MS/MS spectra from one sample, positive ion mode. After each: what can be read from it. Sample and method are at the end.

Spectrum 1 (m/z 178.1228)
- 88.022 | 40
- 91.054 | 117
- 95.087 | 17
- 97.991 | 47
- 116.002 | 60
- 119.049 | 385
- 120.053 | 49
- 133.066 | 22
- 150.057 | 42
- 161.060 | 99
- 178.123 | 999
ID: Main product ions: 119.049 C8H7O+, 91.054 C7H7+. The ion is C11H16NO+. Confidence 1.00. Retention time: 304 s.

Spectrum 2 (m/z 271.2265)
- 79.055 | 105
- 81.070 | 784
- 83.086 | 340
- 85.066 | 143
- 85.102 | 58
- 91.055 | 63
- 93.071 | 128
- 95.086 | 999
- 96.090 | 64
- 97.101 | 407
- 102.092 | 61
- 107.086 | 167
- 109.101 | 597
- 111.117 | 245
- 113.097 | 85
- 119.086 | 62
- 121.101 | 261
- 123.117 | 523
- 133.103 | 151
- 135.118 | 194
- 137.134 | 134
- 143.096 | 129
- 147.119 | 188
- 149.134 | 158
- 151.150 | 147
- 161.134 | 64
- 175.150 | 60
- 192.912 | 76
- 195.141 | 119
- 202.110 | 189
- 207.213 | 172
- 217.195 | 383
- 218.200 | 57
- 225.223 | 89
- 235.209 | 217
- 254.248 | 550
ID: Peaks explained: 109.101 C8H13+, 97.101 C7H13+, 95.086 C7H11+, 81.070 C6H9+. Ion C16H31O3+, likely [M+H]+ of C16H30O3; structure open. Confidence 0.90. Retention time: 307 s.

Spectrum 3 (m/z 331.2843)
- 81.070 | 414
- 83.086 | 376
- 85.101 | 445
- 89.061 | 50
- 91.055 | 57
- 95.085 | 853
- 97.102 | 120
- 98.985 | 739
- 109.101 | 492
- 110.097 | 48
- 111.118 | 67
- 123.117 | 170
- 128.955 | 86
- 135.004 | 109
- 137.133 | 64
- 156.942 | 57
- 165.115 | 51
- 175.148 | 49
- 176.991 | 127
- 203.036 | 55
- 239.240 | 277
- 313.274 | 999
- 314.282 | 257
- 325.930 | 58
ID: The ion is C19H39O4+. Confidence 1.00. Retention time: 307 s.

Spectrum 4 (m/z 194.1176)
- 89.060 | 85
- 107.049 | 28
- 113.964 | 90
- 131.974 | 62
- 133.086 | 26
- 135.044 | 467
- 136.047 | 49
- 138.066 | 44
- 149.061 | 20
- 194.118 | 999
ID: The ion is C11H16NO2+. Confidence 0.99. Retention time: 308 s.

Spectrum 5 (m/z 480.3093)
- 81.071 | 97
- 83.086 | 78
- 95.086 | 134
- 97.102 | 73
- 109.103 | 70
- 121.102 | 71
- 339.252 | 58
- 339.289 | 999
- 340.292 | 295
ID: Main product ions: 339.289 C21H39O3+, 339.252 C20H35O4+, 97.102 C7H13+, 95.086 C7H11+, 83.086 C6H11+, 81.071 C6H9+. LPE 18:1, C23H46NO7P, [M+H]+; lysophosphatidylethanolamine by its class-specific fragments. Retention time: 309 s.

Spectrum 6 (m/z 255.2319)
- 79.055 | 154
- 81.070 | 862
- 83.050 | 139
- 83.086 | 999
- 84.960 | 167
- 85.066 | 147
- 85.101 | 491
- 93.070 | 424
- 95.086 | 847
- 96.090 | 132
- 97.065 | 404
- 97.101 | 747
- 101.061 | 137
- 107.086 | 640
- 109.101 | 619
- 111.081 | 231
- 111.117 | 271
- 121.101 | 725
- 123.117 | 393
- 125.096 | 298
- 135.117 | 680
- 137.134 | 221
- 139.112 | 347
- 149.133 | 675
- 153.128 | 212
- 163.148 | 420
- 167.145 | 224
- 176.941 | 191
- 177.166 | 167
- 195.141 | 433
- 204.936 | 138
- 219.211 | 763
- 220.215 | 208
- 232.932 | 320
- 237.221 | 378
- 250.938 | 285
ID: The ion is C16H31O2+. Class: Fatty Acyls. Confidence 1.00. Retention time: 310 s.

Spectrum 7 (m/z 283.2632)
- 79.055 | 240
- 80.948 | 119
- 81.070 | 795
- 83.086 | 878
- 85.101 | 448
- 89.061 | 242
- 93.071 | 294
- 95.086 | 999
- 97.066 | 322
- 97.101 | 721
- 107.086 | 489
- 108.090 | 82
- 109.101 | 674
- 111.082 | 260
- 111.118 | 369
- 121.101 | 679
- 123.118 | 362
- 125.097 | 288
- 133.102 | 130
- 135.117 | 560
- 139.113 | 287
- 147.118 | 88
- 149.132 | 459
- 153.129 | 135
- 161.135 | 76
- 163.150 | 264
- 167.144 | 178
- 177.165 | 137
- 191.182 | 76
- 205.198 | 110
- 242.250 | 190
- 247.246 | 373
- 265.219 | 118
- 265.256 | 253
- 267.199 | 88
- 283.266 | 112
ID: Fragments: 109.101 C8H13+, 107.086 C8H11+, 97.101 C7H13+, 95.086 C7H11+, 83.086 C6H11+, 81.070 C6H9+. The ion is C18H35O2+. Confidence 1.00. Retention time: 310 s.

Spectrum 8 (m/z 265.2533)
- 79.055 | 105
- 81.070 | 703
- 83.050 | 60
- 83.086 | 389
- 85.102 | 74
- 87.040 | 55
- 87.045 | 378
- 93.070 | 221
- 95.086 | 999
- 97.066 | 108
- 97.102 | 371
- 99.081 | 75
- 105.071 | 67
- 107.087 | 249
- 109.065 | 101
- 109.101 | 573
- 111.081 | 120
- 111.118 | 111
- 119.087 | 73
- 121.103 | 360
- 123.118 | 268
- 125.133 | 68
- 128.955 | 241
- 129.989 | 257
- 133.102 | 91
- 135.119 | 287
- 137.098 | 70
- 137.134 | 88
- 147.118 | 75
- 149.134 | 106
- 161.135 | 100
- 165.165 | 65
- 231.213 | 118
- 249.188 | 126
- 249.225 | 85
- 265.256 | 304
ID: The ion is C18H33O+. Confidence 1.00. Retention time: 310 s.

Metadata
Mass spectrometer: Q Exactive
Preparation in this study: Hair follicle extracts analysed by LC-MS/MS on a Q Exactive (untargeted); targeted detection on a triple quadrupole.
Sample: run type: standard
Study: hair follicles propimycin detection
Accession: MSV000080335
